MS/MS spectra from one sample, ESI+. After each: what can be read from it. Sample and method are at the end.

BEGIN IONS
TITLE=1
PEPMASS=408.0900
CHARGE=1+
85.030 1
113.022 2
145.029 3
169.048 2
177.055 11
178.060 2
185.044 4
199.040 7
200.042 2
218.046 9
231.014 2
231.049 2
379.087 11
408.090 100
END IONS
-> Ion C16H19NNaO10+, likely [M+Na]+ of C16H19NO10; structure open. This ion alone may not settle the call. tR 135 s.
Fragment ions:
  408.090 C16H19NNaO10+ (precursor)
  379.087 C15H18NNaO9+•
  231.049 C7H12NaO7+
  231.014 C8H7O8+
  218.046 C11H8NO4+
  199.040 C12H7O3+
  185.044 C6H10NaO5+
  177.055 C10H9O3+
  169.048 C6H10NaO4+
  145.029 C9H5O2+
  113.022 C3H6NaO3+
  85.030 C4H5O2+

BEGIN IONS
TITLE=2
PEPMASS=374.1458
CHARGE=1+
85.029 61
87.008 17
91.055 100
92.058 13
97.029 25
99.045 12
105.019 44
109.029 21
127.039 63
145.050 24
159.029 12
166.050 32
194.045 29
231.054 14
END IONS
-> Composition C16H24NO9+; not identified further. tR 144 s.
Fragment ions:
  194.045 C9H8NO4+
  166.050 C8H8NO3+
  159.029 C6H7O5+
  145.050 C6H9O4+
  127.039 C6H7O3+
  109.029 C6H5O2+
  105.019 C3H5O4+
  99.045 C5H7O2+
  97.029 C5H5O2+
  91.055 C7H7+
  87.008 C3H3O3+
  85.029 C4H5O2+

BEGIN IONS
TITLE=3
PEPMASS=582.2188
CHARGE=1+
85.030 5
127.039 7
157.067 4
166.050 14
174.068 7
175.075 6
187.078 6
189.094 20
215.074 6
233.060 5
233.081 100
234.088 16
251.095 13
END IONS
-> Ion C27H36NO13+, likely [M+NH4]+ of C27H32O13; structure open. tR 168 s.
Fragment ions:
  251.095 C16H13NO2+•
  233.081 C13H13O4+
  233.060 C16H9O2+
  175.075 C11H11O2+
  166.050 C8H8NO3+
  127.039 C6H7O3+

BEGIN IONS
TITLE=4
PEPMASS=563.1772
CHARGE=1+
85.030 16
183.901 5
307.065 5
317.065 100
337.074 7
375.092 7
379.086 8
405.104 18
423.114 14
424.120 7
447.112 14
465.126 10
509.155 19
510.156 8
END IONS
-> Ion C27H31O13+, likely [M+H]+ of C27H30O13; structure open. tR 177 s.
Fragment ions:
  447.112 C18H23O13+
  423.114 C16H23O13+
  405.104 C16H21O12+
  375.092 C15H19O11+
  317.065 C16H13O7+

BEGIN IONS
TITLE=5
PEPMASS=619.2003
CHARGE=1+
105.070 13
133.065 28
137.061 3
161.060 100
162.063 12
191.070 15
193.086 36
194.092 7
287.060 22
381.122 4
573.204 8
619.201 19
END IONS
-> Ion C28H36NaO14+, likely [M+Na]+ of C28H36O14; structure open. This ion alone may not settle the call. tR 181 s.
Fragment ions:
  619.201 C28H36NaO14+ (precursor)
  193.086 C11H13O3+
  191.070 C11H11O3+
  161.060 C10H9O2+
  133.065 C9H9O+
  105.070 C8H9+

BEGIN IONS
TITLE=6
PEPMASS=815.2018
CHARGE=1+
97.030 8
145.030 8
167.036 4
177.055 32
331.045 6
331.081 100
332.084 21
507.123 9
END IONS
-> COc1cc(-c2cc(=O)c3c(O)cc(OC4OC(C(=O)O)C(O)C(O)C4OC4OC(COC(=O)C=Cc5ccc(O)cc5)C(O)C(O)C4O)cc3o2)cc(OC)c1O or a close isomer (C38H38O20, [M+H]+). Likely class: Flavonoids. tR 185 s.
Fragment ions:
  507.123 C16H27O18+
  331.081 C17H15O7+
  331.045 C16H11O8+
  177.055 C10H9O3+

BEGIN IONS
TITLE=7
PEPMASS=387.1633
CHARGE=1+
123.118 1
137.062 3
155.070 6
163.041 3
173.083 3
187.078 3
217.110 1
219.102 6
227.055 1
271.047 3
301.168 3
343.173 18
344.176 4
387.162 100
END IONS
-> Ion C16H28NaO9+, likely [M+Na]+ of C16H28O9; structure open. This ion alone may not settle the call. tR 195 s.
Fragment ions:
  387.162 C16H28NaO9+ (precursor)
  343.173 C15H28NaO7+ loss of CO2
  219.102 C13H15O3+
  155.070 C8H11O3+

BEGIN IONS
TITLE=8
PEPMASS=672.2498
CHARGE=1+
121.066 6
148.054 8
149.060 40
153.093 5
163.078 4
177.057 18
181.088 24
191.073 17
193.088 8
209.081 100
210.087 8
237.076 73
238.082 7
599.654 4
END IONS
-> Composition C30H42NO16+; not identified further. tR 198 s.
Fragment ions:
  237.076 C12H13O5+
  209.081 C11H13O4+
  191.073 C14H9N+•
  181.088 C13H11N+•
  177.057 C13H7N+•
  149.060 C9H9O2+
  121.066 C8H9O+

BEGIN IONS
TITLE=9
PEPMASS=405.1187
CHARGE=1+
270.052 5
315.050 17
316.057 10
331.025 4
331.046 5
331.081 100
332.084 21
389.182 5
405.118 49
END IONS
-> Ion C20H21O9+, likely [M+H]+ of C20H20O9; structure open. tR 204 s.
Fragment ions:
  405.118 C20H21O9+ (precursor)
  331.081 C17H15O7+ loss of C3H6O2
  331.046 C16H11O8+ loss of C4H10O
  315.050 C16H11O7+ loss of C4H10O2

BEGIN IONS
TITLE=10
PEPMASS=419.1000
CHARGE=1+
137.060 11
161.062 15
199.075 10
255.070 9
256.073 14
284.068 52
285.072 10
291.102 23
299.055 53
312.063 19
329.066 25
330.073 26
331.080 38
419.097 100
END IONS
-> Composition C20H19O10+; not identified further. tR 206 s.
Fragment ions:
  419.097 C20H19O10+ (precursor)
  329.066 C17H13O7+ loss of C3H6O3
  312.063 C17H12O6+•
  299.055 C16H11O6+
  284.068 C16H12O5+•
  256.073 C15H12O4+•
  199.075 C13H11O2+
  137.060 C8H9O2+

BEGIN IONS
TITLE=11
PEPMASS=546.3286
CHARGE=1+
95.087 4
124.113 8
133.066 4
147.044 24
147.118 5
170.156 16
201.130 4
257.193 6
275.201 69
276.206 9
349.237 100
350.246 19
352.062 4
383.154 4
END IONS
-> Ion C27H48NO10+, likely [M+NH4]+ of C27H44O10; structure open. Likely class: Fatty Acyls. tR 246 s.
Fragment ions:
  350.246 C21H34O4+•
  349.237 C21H33O4+
  275.201 C18H27O2+
  147.118 C11H15+
  147.044 C9H7O2+
  133.066 C9H9O+

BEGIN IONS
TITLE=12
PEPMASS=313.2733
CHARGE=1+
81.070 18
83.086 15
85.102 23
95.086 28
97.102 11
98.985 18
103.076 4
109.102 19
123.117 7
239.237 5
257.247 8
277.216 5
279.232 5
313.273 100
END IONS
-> Composition C19H37O3+; not identified further. tR 314 s.
Fragment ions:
  313.273 C19H37O3+ (precursor)
  279.232 C18H31O2+ loss of CH6O
  257.247 C16H33O2+ loss of C3H4O
  239.237 C16H31O+ loss of C3H6O2
  123.117 C9H15+
  109.102 C8H13+
  103.076 C5H11O2+
  97.102 C7H13+
  95.086 C7H11+
  85.102 C6H13+
  83.086 C6H11+
  81.070 C6H9+

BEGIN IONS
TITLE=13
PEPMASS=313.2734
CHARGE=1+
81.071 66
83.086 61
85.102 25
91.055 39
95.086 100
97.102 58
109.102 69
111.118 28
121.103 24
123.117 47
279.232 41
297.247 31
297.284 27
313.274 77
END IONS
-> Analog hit: FA 18:1;O2 | [M+H-H2O]+ | delta +16.0313 | +CH4. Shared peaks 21, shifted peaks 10. That gives C19H37O3+. The formula is firmer than the structure. tR 336 s.
Fragment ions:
  313.274 C19H37O3+ (precursor)
  279.232 C18H31O2+ loss of CH6O
  123.117 C9H15+
  109.102 C8H13+
  97.102 C7H13+
  95.086 C7H11+
  91.055 C7H7+
  85.102 C6H13+
  83.086 C6H11+
  81.071 C6H9+

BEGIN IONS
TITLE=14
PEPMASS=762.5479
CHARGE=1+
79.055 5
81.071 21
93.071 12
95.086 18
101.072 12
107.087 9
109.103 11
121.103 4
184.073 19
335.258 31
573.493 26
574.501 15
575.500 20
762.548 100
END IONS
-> Level 3: PC O-36:7 | C44H76NO7P | [M+H]+. tR 385 s.
Fragment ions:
  762.548 C44H77NO7P+ (precursor)
  574.501 C40H64NO+
  573.493 C40H63NO+•
  335.258 C21H35O3+
  184.073 C5H15NO4P+
  95.086 C7H11+
  81.071 C6H9+

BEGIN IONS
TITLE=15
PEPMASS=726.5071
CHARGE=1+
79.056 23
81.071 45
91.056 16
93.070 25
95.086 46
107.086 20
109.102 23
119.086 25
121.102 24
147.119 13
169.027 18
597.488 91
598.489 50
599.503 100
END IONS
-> Composition C40H73NO8P+; not identified further. tR 404 s.
Fragment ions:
  599.503 C39H67O4+
  169.027 C4H10O5P+
  121.102 C9H13+
  119.086 C9H11+
  109.102 C8H13+
  107.086 C8H11+
  95.086 C7H11+
  93.070 C7H9+
  81.071 C6H9+

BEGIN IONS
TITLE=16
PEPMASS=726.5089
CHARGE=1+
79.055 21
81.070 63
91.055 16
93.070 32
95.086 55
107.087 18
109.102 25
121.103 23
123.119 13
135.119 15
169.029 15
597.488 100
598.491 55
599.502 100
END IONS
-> Composition C40H73NO8P+; not identified further. tR 434 s.
Fragment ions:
  599.502 C39H67O4+
  109.102 C8H13+
  95.086 C7H11+
  93.070 C7H9+
  91.055 C7H7+
  81.070 C6H9+
  79.055 C6H7+

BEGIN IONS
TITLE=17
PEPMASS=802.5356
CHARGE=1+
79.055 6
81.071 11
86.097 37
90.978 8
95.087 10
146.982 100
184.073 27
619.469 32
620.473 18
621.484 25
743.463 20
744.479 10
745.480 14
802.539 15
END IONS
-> Ion C44H78NNaO8P+, likely [M+Na]+ of C44H78NO8P; structure open. Likely class: Glycerophospholipids. tR 467 s.
Fragment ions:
  802.539 C44H78NNaO8P+ (precursor)
  745.480 C41H71NaO8P+ loss of C3H7N
  743.463 C41H69NaO8P+ loss of C3H9N
  146.982 C2H5NaO4P+
  86.097 C5H12N+
  79.055 C6H7+

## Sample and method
Organism or sample type: Zea mays
Mass spectrometer: Q-Exactive
Health: healthy
Method: Q-Exactive LC-MS/MS
Title: 3D-Maize I
